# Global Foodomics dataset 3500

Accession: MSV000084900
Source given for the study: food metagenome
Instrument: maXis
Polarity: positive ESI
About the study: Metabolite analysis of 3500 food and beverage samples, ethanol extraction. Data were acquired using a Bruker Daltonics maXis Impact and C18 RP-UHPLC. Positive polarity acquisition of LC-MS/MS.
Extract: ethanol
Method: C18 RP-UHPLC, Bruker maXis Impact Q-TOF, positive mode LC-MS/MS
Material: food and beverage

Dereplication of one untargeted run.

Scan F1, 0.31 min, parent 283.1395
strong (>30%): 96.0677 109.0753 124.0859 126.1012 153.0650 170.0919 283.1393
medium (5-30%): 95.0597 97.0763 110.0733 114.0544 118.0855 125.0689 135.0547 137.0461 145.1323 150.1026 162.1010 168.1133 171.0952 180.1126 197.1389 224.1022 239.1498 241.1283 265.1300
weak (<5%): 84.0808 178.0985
Likely formula C12H18N4O4 ([M+H]+, ion C12H19N4O4+). (p = 1.00).
Candidates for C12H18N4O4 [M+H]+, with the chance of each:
  CC(=O)NCCC(=O)NC(Cc1cncn1C)C(=O)O (in silico), p=0.23
  something else, p=0.77

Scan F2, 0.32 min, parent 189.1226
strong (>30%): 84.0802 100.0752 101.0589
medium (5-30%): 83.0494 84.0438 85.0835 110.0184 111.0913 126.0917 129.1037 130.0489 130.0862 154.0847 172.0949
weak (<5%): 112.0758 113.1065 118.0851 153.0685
Likely formula C8H16N2O3 ([M+H]+, ion C8H17N2O3+). (p = 0.87)

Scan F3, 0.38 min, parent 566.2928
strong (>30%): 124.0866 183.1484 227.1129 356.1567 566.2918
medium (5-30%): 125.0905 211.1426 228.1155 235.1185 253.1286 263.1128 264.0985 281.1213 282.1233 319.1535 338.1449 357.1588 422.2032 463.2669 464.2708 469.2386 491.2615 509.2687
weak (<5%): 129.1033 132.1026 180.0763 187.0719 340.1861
Likely formula C25H39N7O8 ([M+H]+, ion C25H40N7O8+). (p = 0.96)

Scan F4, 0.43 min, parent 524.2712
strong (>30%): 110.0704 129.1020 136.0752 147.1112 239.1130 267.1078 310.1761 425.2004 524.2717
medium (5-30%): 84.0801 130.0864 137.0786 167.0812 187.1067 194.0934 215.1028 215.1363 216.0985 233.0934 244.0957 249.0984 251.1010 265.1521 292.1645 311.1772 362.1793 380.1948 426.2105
Likely formula C24H37N5O8 ([M+H]+, ion C24H38N5O8+). Likely class: Polypeptides. (p = 0.97).
Candidates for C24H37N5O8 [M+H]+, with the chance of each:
  CC(C)C(N)C(=O)NC(CC(=O)O)C(=O)NC(Cc1ccc(O)cc1)C(=O)NC(CCCCN)C(=O)O (in silico), p=0.21
  something else, p=0.79

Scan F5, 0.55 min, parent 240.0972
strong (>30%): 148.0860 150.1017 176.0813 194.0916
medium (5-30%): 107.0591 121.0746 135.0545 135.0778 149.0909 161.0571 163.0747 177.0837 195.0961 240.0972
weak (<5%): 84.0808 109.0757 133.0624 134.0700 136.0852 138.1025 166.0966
Likely formula C10H13N3O4 ([M+H]+, ion C10H14N3O4+). Likely class: Carboxylic acids and derivatives. (p = 0.95)

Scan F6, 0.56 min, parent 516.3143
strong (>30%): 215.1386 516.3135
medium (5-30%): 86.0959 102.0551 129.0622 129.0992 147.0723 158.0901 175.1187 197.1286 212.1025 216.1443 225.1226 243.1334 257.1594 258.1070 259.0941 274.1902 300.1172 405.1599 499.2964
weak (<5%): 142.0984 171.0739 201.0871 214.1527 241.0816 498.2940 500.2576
Likely formula C22H41N7O7 ([M+H]+, ion C22H42N7O7+). (p = 0.91)

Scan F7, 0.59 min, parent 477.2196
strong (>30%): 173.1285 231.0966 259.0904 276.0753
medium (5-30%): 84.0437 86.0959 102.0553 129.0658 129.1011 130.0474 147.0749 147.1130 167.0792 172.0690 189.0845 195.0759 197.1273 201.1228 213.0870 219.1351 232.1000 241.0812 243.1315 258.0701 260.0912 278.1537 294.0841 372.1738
Likely formula C19H32N4O10 ([M+H]+, ion C19H33N4O10+). (p = 0.93)

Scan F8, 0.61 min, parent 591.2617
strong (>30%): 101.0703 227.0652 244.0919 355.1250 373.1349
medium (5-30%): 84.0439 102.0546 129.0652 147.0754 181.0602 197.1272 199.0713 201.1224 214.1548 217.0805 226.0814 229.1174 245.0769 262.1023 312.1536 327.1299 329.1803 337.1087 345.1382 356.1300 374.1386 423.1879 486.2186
Likely formula C23H38N6O12 ([M+H]+, ion C23H39N6O12+). Likely class: Polypeptides. (p = 0.99).
Candidates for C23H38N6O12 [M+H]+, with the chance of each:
  CCC(C)C(NC(=O)C(CCC(N)=O)NC(=O)C(CC(=O)O)NC(=O)C(N)CCC(=O)O)C(=O)NC(CO)C(=O)O (in silico), p=0.11
  something else, p=0.89
